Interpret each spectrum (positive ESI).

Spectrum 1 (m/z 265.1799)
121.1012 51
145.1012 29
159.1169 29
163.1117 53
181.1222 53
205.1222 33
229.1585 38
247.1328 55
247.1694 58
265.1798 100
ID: Composition C16H25O3+; not identified further. (p = 1.00). It comes off at 6.6 min.
Fragment ions: m/z 159.1169 C12H15+ | m/z 163.1117 C11H15O+ | m/z 181.1222 C11H17O2+ (loss of C5H8O) | m/z 205.1222 C13H17O2+ (loss of C3H8O) | m/z 229.1585 C16H21O+ (loss of 2 H2O) | m/z 247.1694 C16H23O2+ (loss of H2O) | m/z 265.1798 C16H25O3+ precursor

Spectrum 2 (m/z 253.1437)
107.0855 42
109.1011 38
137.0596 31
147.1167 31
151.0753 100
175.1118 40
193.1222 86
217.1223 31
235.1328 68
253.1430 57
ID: Ion C14H21O4+, likely [M+H]+ of C14H20O4; structure open. (p = 0.77). It comes off at 6.6 min.
Fragment ions: m/z 107.0855 C8H11+ | m/z 109.1011 C8H13+ | m/z 137.0596 C8H9O2+ | m/z 147.1167 C11H15+ | m/z 151.0753 C9H11O2+ | m/z 175.1118 C12H15O+ (loss of C2H6O3) | m/z 193.1222 C12H17O2+ (loss of C2H4O2) | m/z 217.1223 C14H17O2+ (loss of 2 H2O) | m/z 235.1328 C14H19O3+ (loss of H2O) | m/z 253.1430 C14H21O4+ precursor

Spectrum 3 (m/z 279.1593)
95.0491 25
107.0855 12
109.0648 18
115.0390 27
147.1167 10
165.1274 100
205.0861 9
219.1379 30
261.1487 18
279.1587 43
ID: Composition C16H23O4+; not identified further. (p = 0.99). It comes off at 6.6 min.
Fragment ions: m/z 95.0491 C6H7O+ | m/z 107.0855 C8H11+ | m/z 109.0648 C7H9O+ | m/z 115.0390 C5H7O3+ | m/z 147.1167 C11H15+ | m/z 165.1274 C11H17O+ | m/z 205.0861 C12H13O3+ (loss of C4H10O) | m/z 219.1379 C14H19O2+ (loss of C2H4O2) | m/z 261.1487 C16H21O3+ (loss of H2O) | m/z 279.1587 C16H23O4+ precursor

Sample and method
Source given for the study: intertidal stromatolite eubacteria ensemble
Mass spectrometer: Q Exactive
Preparation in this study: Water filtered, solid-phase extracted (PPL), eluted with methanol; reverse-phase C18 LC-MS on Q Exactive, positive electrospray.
Setting: stromatolite barrage pool
Material: pool water (dissolved organic matter)
Method: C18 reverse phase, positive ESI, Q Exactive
Site: S7
Study: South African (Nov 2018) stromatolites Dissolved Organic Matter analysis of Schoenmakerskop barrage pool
